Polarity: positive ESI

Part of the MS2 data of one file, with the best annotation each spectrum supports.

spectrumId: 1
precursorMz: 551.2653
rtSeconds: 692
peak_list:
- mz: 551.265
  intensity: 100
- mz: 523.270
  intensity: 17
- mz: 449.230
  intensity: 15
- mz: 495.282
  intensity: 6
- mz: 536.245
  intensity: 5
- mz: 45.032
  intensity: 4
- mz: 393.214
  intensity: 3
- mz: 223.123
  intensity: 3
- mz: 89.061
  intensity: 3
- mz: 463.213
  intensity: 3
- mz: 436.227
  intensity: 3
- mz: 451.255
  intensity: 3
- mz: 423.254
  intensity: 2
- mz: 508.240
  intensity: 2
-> Unassigned.

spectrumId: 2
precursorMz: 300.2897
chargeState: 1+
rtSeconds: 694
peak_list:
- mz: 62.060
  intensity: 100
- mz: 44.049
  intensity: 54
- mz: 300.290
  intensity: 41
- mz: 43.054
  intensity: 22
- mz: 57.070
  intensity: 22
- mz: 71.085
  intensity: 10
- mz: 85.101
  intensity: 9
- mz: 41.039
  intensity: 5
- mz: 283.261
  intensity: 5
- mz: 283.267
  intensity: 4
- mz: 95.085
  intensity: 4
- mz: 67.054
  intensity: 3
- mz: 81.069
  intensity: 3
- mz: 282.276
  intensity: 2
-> [M+H]+ of Palmitoylethanolamide (C18H37NO2); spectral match. C(CCCCCCCCC)CCCCCC(=O)NCCO Lipid shorthand: NAE 16:0. Branching and double-bond position are not determined by this spectrum. Class: Carboximidic acids and derivatives.
Fragment ions: 41.039 = C3H5+ | 43.054 = C3H7+ | 44.049 = C2H6N+ | 57.070 = C4H9+ | 62.060 = C2H8NO+ | 67.054 = C5H7+ | 71.085 = C5H11+ | 81.069 = C6H9+ | 85.101 = C6H13+ | 95.085 = C7H11+ | 300.290 = precursor

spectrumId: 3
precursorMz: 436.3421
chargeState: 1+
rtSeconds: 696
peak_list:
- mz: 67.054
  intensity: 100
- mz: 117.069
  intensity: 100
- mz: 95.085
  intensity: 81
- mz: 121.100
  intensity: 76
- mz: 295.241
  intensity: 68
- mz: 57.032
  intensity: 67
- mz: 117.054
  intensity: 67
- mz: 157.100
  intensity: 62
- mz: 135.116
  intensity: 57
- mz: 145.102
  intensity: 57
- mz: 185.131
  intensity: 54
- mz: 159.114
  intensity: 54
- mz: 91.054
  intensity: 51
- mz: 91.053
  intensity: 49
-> The ion is C26H46NO4+. Confidence 0.93.
Ranked candidates for C26H42O4 [M+NH4]+: Maxacalcitol, C=C1C(=CC=C2CCCC3(C)C2CCC3C(C)OCCC(C)(C)O)CC(O)CC1O 10% | none of these 90%
Fragment ions: 67.054 = C5H7+ | 91.054 = C7H7+ | 95.085 = C7H11+ | 117.069 = C9H9+ | 121.100 = C9H13+ | 135.116 = C10H15+ | 145.102 = C11H13+

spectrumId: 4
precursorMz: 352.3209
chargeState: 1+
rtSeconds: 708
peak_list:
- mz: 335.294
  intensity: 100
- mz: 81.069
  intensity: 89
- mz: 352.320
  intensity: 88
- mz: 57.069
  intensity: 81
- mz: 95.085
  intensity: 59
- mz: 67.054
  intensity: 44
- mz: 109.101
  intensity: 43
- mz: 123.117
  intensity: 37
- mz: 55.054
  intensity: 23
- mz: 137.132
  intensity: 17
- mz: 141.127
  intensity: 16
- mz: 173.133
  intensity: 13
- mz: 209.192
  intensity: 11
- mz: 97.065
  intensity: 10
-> The ion is C22H42NO2+. Confidence 0.93.
Fragment ions: 55.054 = C4H7+ | 57.069 = C4H9+ | 67.054 = C5H7+ | 81.069 = C6H9+ | 95.085 = C7H11+ | 97.065 = C6H9O+ | 109.101 = C8H13+ | 123.117 = C9H15+ | 137.132 = C10H17+ | 141.127 = C9H17O+ | 173.133 = C13H17+ | 335.294 = C22H39O2+ loss of NH3 | 352.320 = precursor

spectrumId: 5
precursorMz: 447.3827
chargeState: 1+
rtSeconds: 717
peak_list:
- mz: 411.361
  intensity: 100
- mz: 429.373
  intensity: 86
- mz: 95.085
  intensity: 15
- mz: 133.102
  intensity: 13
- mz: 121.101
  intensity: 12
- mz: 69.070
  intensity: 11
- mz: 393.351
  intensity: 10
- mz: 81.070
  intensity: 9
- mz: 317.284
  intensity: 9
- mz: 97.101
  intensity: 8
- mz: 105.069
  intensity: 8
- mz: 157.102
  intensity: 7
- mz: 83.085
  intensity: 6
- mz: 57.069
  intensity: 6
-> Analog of cholestan-6-oxo-3,5-diol (LMST01010126) (CC(C)CCCC(C)C1CCC2C3CC(=O)C4(O)CC(O)CCC4(C)C3CCC12C); mass difference +28.0313, +C2H4. Likely C29H50O3, observed as [M+H]+. The link is tentative.
Fragment ions: 57.069 = C4H9+ | 69.070 = C5H9+ | 81.070 = C6H9+ | 83.085 = C6H11+ | 95.085 = C7H11+ | 97.101 = C7H13+ | 105.069 = C8H9+ | 121.101 = C9H13+ | 133.102 = C10H13+ | 157.102 = C12H13+ | 393.351 = C29H45+ loss of 3 H2O | 411.361 = C29H47O+ loss of 2 H2O | 429.373 = C29H49O2+ loss of H2O

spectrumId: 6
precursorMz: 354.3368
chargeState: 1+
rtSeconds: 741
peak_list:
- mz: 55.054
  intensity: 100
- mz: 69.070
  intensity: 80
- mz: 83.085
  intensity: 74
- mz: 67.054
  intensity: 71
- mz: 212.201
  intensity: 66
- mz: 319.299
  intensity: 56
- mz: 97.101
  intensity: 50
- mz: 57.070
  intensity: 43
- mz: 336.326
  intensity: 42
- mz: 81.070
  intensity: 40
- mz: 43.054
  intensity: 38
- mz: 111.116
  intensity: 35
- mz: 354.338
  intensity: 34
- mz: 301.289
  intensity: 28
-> Ion C22H44NO2+, likely [M+H]+ of C22H43NO2; structure open. Confidence 0.82.
Fragment ions: 43.054 = C3H7+ | 55.054 = C4H7+ | 57.070 = C4H9+ | 67.054 = C5H7+ | 69.070 = C5H9+ | 81.070 = C6H9+ | 83.085 = C6H11+ | 97.101 = C7H13+ | 111.116 = C8H15+ | 212.201 = C13H26NO+ | 301.289 = C22H37+ loss of 2 H2O + NH3 | 319.299 = C22H39O+ loss of H2O + NH3 | 336.326 = C22H42NO+ loss of H2O | 354.338 = precursor

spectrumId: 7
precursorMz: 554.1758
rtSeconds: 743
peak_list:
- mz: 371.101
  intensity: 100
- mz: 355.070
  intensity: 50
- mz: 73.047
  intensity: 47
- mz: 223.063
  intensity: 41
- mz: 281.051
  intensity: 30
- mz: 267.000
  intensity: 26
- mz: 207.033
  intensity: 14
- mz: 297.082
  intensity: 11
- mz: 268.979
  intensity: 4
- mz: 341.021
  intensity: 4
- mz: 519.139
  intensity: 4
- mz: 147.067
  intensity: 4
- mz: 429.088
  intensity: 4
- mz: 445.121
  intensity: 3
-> Unknown.

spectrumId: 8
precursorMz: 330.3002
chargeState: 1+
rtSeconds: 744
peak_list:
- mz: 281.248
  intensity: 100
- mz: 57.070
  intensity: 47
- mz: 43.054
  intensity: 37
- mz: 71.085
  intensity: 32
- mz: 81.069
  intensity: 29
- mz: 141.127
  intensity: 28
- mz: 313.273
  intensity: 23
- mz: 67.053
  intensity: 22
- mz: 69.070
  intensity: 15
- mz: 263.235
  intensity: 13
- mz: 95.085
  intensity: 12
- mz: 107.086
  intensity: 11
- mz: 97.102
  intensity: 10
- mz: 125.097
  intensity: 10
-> Ion C19H40NO3+, likely [M+NH4]+ of C19H36O3; structure open. Confidence 0.82.
Fragment ions: 43.054 = C3H7+ | 57.070 = C4H9+ | 67.053 = C5H7+ | 69.070 = C5H9+ | 71.085 = C5H11+ | 81.069 = C6H9+ | 95.085 = C7H11+ | 97.102 = C7H13+ | 107.086 = C8H11+ | 125.097 = C8H13O+ | 141.127 = C9H17O+ | 281.248 = C18H33O2+ loss of CH7NO | 313.273 = C19H37O3+ loss of NH3

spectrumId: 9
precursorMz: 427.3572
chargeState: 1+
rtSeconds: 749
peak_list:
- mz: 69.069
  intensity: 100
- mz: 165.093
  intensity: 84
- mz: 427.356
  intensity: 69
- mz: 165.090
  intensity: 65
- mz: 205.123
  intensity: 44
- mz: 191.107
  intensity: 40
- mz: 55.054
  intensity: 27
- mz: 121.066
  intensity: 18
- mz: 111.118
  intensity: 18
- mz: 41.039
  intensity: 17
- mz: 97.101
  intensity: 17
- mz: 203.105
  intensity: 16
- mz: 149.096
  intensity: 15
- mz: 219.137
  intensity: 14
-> The ion is C29H47O2+. Confidence 0.96.
Ranked candidates for C29H46O2 [M+H]+: CC(C)=CCCC(C)=CCCC(C)CCCC1(C)CCc2c(C)c(O)c(C)c(C)c2O1 15% | Cc1c(C)c2c(c(C)c1O)CCC(C)(CCCC(C)CC=CC(C)C=CCC(C)C)O2 5% | none of these 80%
Fragment ions: 41.039 = C3H5+ | 55.054 = C4H7+ | 69.069 = C5H9+ | 97.101 = C7H13+ | 111.118 = C8H15+ | 149.096 = C10H13O+ | 165.090 = C10H13O2+ | 191.107 = C12H15O2+ | 205.123 = C13H17O2+ | 427.356 = precursor

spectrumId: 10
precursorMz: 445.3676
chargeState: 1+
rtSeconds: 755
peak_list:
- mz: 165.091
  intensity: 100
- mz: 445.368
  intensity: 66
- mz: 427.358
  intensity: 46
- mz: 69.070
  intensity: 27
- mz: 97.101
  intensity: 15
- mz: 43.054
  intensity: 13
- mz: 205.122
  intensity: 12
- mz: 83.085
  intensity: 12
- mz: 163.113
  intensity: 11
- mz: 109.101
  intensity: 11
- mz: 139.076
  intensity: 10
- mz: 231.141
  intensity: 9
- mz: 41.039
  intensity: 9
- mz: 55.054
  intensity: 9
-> The ion is C29H49O3+. Class: Prenol lipids. Confidence 1.00.
Fragment ions: 41.039 = C3H5+ | 43.054 = C3H7+ | 55.054 = C4H7+ | 69.070 = C5H9+ | 83.085 = C6H11+ | 97.101 = C7H13+ | 109.101 = C8H13+ | 139.076 = C8H11O2+ | 165.091 = C10H13O2+ | 205.122 = C13H17O2+ | 427.358 = C29H47O2+ loss of H2O | 445.368 = precursor

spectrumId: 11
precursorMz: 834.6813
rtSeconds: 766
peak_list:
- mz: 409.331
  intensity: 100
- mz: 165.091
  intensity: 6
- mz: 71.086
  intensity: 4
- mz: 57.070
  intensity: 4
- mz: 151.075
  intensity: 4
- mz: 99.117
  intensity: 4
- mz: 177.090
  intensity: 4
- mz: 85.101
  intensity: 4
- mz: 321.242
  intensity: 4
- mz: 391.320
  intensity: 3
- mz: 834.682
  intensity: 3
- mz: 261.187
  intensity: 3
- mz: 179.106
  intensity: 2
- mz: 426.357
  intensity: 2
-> No annotation.

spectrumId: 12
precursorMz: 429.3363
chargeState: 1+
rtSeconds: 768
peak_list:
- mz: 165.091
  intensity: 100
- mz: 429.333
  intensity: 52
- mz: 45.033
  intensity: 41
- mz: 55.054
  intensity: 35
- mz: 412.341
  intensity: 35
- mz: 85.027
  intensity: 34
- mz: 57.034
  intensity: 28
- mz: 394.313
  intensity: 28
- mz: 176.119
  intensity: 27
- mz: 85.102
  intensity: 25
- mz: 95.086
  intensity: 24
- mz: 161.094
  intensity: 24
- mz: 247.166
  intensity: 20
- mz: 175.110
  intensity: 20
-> The ion is C28H45O3+. Confidence 0.97.
Fragment ions: 45.033 = C2H5O+ | 55.054 = C4H7+ | 57.034 = C3H5O+ | 85.102 = C6H13+ | 95.086 = C7H11+ | 165.091 = C10H13O2+ | 176.119 = C12H16O+• | 429.333 = precursor
